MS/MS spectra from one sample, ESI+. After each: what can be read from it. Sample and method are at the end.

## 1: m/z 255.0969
80.050; I=45 "C5H6N+"
84.045; I=401 "C4H6NO+"
108.044; I=191 "C6H6NO+"
124.039; I=264 "C6H6NO2+"
126.054; I=1000 "C6H8NO2+"
127.058; I=60
130.049; I=116 "C5H8NO3+"
191.081; I=65 "C10H11N2O2+ (CH2O2 + H2O lost)"
192.065; I=113 "C10H10NO3+ (CH5NO2 lost)"
238.070; I=196 "C11H12NO5+ (NH3 lost)"
ID: Composition C11H15N2O5+; not identified further. (p = 1.00). tR 0.3 min.

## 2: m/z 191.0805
124.040; I=31 "C6H6NO2+ (C4H5N lost)"
135.055; I=31 "C7H7N2O+ (C3H4O lost)"
136.038; I=34 "C7H6NO2+ (C3H5N lost)"
145.074; I=94 "C9H9N2+ (CH2O2 lost)"
150.042; I=143
163.050; I=596 "C8H7N2O2+ (C2H4 lost)"
164.053; I=69
173.070; I=189 "C10H9N2O+ (H2O lost)"
176.058; I=32
191.081; I=1000 "precursor"
ID: C10H11N2O2+; most likely C10H10N2O2 as [M+H]+. No structure assigned. (p = 0.78). tR 0.4 min.

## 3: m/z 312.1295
136.061; I=176
137.062; I=48
152.057; I=288 "C5H6N5O+"
180.087; I=1000 "C7H10N5O+"
181.089; I=104
ID: C12H18N5O5+; most likely C12H17N5O5 as [M+H]+. No structure assigned. (p = 0.92). tR 0.7 min.
Ranked candidates for C12H17N5O5 [M+H]+: N2,N2-Dimethylguanosine, CN(C)c1nc2c(ncn2C2OC(CO)C(O)C2O)c(=O)[nH]1 30% | OCCNc1ncnc2c1ncn2C1OC(CO)C(O)C1O 4% | not listed 66%

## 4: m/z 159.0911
91.055; I=53 "C7H7+ (C3H4N2 lost)"
103.053; I=85 "C8H7+ (C2H4N2 lost)"
105.069; I=76 "C8H9+ (C2H2N2 lost)"
115.053; I=619 "C9H7+ (CH4N2 lost)"
116.051; I=134
117.056; I=837
118.062; I=146
130.064; I=1000 "C9H8N+ (CH3N lost)"
131.071; I=261
132.080; I=756 "C9H10N+ (HCN lost)"
133.083; I=113
140.048; I=215
141.056; I=51
142.064; I=389 "C10H8N+ (NH3 lost)"
143.071; I=204
157.073; I=63
159.090; I=211 "precursor"
ID: C10H11N2+; most likely C10H10N2 as [M+H]+. No structure assigned. (p = 0.94). tR 0.9 min.
Ranked candidates for C10H10N2 [M+H]+: 1,2,3,4-tetrahydropyrrolo[2,3-b]indole, c1ccc2c3c([nH]c2c1)NCC3 39% | 3-(aziridin-2-yl)-1H-indole, c1ccc2c(C3CN3)c[nH]c2c1 10% | 2-(1H-indol-3-yl)ethanimine, N=CCc1c[nH]c2ccccc12 6% | not listed 45%

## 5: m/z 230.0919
120.044; I=105 "C7H6NO+"
130.063; I=50 "C9H8N+"
157.076; I=71 "C10H9N2+ (C2H3NO2 lost)"
158.060; I=41 "C10H8NO+ (C2H4N2O lost)"
175.085; I=40 "C10H11N2O+ (C2HNO lost)"
185.070; I=79 "C11H9N2O+ (CH3NO lost)"
202.097; I=1000 "C11H12N3O+ (CO lost)"
203.098; I=114
230.092; I=244 "precursor"
ID: C12H12N3O2+ fits the precursor and fragments; [M+H]+ of C12H11N3O2. Structure not assigned. tR 1.0 min.

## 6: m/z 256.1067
163.047; I=32
170.059; I=208 "C11H8NO+ (C3H6N2O lost)"
171.062; I=36
198.056; I=57 "C12H8NO2+ (C2H6N2 lost)"
211.086; I=229 "C13H11N2O+ (CH3NO lost)"
212.083; I=25
239.080; I=486 "C14H11N2O2+ (NH3 lost)"
240.079; I=51
241.085; I=265
242.086; I=44
256.107; I=1000 "precursor"
ID: C14H14N3O2+; most likely C14H13N3O2 as [M+H]+. No structure assigned. (p = 0.70). tR 1.1 min.

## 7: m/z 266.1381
85.029; I=1000 "C4H5O2+"
105.033; I=267 "C7H5O+"
123.044; I=64 "C7H7O2+"
144.101; I=104 "C7H14NO2+"
207.063; I=118 "C11H11O4+ (C3H9N lost)"
266.142; I=86
ID: Composition C14H20NO4+; not identified further. (p = 1.00). tR 2.2 min.
Ranked candidates for C14H19NO4 [M+H]+: Benzoyl-carnitine, C[N+](C)(C)CC(CC(=O)[O-])OC(=O)c1ccccc1 30% | not listed 70%

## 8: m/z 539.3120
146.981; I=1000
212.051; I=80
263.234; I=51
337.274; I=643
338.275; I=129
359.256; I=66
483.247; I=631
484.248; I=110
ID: No annotation. tR 6.7 min.

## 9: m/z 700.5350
105.070; I=42 "C8H9+"
244.226; I=154 "C14H30NO2+"
247.242; I=41 "C18H31+"
259.242; I=165 "C19H31+"
276.268; I=1000 "C19H34N+"
277.272; I=210
294.278; I=130 "C19H36NO+"
310.276; I=53 "C19H36NO2+"
340.285; I=120 "C20H38NO3+"
355.300; I=82 "C25H39O+"
384.326; I=694 "C26H42NO+"
385.330; I=188
401.352; I=260
402.354; I=64
490.463; I=41 "C32H60NO2+"
502.462; I=267 "C33H60NO2+"
503.466; I=101
504.477; I=61 "C33H62NO2+"
520.473; I=165 "C33H62NO3+"
521.476; I=54
575.503; I=42 "C37H67O4+"
665.599; I=162
666.604; I=62
682.525; I=79 "C39H72NO8+ (H2O lost)"
ID: Lipid HexCer 33:2;O3 (C39H73NO9, [M+H]+); chains and positions are not fixed. (p = 0.90). tR 9.6 min.

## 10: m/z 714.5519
147.117; I=44 "C11H15+"
245.225; I=71 "C18H29+"
258.242; I=199 "C15H32NO2+"
259.242; I=167 "C19H31+"
262.253; I=424 "C18H32N+"
263.254; I=70
272.257; I=71 "C16H34NO2+"
276.269; I=1000 "C19H34N+"
277.270; I=191
280.264; I=73 "C18H34NO+"
294.279; I=129 "C19H36NO+"
324.289; I=45 "C20H38NO2+"
336.290; I=43 "C21H38NO2+"
354.300; I=160 "C21H40NO3+"
368.315; I=64 "C22H42NO3+"
504.477; I=46 "C33H62NO2+"
516.478; I=376 "C34H62NO2+"
517.482; I=148
518.491; I=102 "C34H64NO2+"
519.497; I=43
534.489; I=259 "C34H64NO3+"
535.492; I=88
575.504; I=331 "C37H67O4+"
576.506; I=112
696.544; I=120 "C40H74NO8+ (H2O lost)"
697.545; I=61
ID: C40H76NO9+; most likely C40H75NO9 as [M+H]+. No structure assigned. (p = 0.98). tR 9.9 min.

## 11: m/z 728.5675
259.242; I=137 "C19H31+"
272.259; I=186 "C16H34NO2+"
276.268; I=1000 "C19H34N+"
277.271; I=199
294.278; I=116 "C19H36NO+"
338.304; I=50 "C21H40NO2+"
350.307; I=40 "C22H40NO2+"
368.316; I=157 "C22H42NO3+"
530.494; I=304 "C35H64NO2+"
531.497; I=124
532.506; I=83 "C35H66NO2+"
548.504; I=195 "C35H66NO3+"
549.508; I=84
599.505; I=49 "C39H67O4+"
710.559; I=107 "C41H76NO8+ (H2O lost)"
711.560; I=50
ID: Lipid HexCer 35:2;O3 (C41H77NO9, [M+H]+); chains and positions are not fixed. (p = 0.96). tR 10.1 min.

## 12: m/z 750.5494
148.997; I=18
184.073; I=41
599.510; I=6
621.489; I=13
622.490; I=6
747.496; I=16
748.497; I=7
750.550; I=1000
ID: Unknown. tR 10.1 min.

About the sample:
Source given for the study: food metagenome
Acquired on: maXis
Method: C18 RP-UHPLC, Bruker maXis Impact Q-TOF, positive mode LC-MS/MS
Material: food and beverage
Extract: ethanol
Data set: Global Foodomics dataset 3500
